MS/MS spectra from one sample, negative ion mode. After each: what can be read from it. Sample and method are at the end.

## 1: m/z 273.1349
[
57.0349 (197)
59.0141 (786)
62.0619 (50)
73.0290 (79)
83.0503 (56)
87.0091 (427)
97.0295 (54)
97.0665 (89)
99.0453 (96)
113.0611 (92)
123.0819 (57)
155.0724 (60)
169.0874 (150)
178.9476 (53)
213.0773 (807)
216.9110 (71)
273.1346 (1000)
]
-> Ion formula C13H21O6-; adduct and structure open. Observed at 12.2 min. Collision energy 28.
Peak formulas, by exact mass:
  57.0349 C3H5O-
  59.0141 C2H3O2-
  73.0290 C3H5O2-
  83.0503 C5H7O-
  87.0091 C3H3O3-
  97.0295 C5H5O2-
  97.0665 C6H9O-
  99.0453 C5H7O2-
  113.0611 C6H9O2-
  123.0819 C8H11O-
  155.0724 C8H11O3-
  169.0874 C9H13O3-
  213.0773 C10H13O5- loss of C3H8O
  273.1346 precursor

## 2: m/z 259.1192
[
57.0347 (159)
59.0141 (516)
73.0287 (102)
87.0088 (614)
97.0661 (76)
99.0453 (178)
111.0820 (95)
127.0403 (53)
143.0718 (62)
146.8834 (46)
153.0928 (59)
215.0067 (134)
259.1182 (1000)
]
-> Ion formula C12H19O6-; adduct and structure open. Observed at 12.1 min. Collision energy 28.
Peak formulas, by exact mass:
  57.0347 C3H5O-
  59.0141 C2H3O2-
  73.0287 C3H5O2-
  87.0088 C3H3O3-
  97.0661 C6H9O-
  99.0453 C5H7O2-
  111.0820 C7H11O-
  127.0403 C6H7O3-
  143.0718 C7H11O3-
  153.0928 C9H13O2-
  259.1182 precursor

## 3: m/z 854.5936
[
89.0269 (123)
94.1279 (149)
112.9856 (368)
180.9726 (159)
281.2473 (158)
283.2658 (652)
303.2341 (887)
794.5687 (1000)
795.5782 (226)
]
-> [M+HCOO]- of PC 18:0_20:4, C46H84NO8P (rule-based lipid annotation). Observed at 12.2 min. Collision energy 28.
Peak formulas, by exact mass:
  283.2658 C18H35O2-
  303.2341 C20H31O2-
  794.5687 C45H81NO8P- loss of C2H4O2
  795.5782 C45H82NO8P-•

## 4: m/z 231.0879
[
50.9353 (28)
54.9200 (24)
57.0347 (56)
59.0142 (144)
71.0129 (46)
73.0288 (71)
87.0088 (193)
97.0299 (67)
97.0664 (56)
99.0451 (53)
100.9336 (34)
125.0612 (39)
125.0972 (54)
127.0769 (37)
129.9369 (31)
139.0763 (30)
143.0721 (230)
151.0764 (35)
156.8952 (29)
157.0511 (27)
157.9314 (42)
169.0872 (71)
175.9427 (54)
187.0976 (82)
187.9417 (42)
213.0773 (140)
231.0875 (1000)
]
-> Ion formula C10H15O6-; adduct and structure open. Observed at 12.2 min. Collision energy 28.
Peak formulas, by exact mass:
  57.0347 C3H5O-
  59.0142 C2H3O2-
  73.0288 C3H5O2-
  87.0088 C3H3O3-
  97.0299 C5H5O2-
  97.0664 C6H9O-
  99.0451 C5H7O2-
  125.0612 C7H9O2-
  125.0972 C8H13O-
  127.0769 C7H11O2-
  139.0763 C8H11O2- loss of C2H4O4
  143.0721 C7H11O3- loss of C3H4O3
  151.0764 C9H11O2- loss of CH4O4
  157.0511 C7H9O4- loss of C3H6O2
  169.0872 C9H13O3- loss of CH2O3
  187.0976 C9H15O4- loss of CO2
  213.0773 C10H13O5- loss of H2O
  231.0875 precursor

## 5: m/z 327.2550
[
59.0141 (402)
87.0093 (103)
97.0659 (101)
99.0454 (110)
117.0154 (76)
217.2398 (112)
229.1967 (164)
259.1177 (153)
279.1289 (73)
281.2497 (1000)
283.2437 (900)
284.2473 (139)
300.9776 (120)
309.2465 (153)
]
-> Ion formula C19H35O4-; adduct and structure open. Observed at 12.1 min. Collision energy 28.
Peak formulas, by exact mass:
  59.0141 C2H3O2-
  87.0093 C3H3O3-
  97.0659 C6H9O-
  99.0454 C5H7O2-
  229.1967 C17H25- loss of C2H10O4
  281.2497 C18H33O2- loss of CH2O2

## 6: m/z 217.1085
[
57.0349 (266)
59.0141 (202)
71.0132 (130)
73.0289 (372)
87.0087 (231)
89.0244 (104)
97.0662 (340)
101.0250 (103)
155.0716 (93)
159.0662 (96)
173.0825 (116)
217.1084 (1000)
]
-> Ion formula C10H17O5-; adduct and structure open. Observed at 12.2 min. Collision energy 28.
Peak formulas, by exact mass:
  57.0349 C3H5O-
  59.0141 C2H3O2-
  71.0132 C3H3O2-
  73.0289 C3H5O2-
  87.0087 C3H3O3-
  89.0244 C3H5O3-
  97.0662 C6H9O-
  101.0250 C4H5O3-
  155.0716 C8H11O3- loss of C2H6O2
  159.0662 C7H11O4- loss of C3H6O
  173.0825 C8H13O4- loss of C2H4O
  217.1084 precursor

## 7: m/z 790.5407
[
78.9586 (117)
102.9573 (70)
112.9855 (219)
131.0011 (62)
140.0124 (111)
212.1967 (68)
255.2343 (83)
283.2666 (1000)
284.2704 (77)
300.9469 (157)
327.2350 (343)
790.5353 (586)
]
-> Lipid: PE 18:0_22:6 (C45H78NO8P, [M-H]-). Chain lengths come from the fragments; sn-positions and double-bond positions are open. Observed at 12.2 min. Collision energy 28.
Peak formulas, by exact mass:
  78.9586 O3P-
  140.0124 C2H7NO4P-
  255.2343 C16H31O2-
  790.5353 precursor

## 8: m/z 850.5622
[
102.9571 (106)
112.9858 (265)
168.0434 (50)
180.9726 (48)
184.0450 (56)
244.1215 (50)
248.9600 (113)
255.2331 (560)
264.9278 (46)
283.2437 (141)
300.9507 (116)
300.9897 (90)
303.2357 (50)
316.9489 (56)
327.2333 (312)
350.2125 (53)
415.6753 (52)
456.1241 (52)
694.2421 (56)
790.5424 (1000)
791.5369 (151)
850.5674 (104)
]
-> Lipid: PC 16:0_22:6 (C46H80NO8P, [M+HCOO]-). Observed at 12.2 min. Collision energy 28.
Peak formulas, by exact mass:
  168.0434 C4H11NO4P-
  255.2331 C16H31O2-
  283.2437 C21H31-
  327.2333 C22H31O2-
  350.2125 C23H28NO2-
  790.5424 C45H77NO8P- loss of C2H4O2
  850.5674 precursor

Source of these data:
Organism or sample type: Mus musculus
MS platform: Thermo Q Exactive HF hybrid Orbitrap
Medium: standard chow diet
Material: liver
Study: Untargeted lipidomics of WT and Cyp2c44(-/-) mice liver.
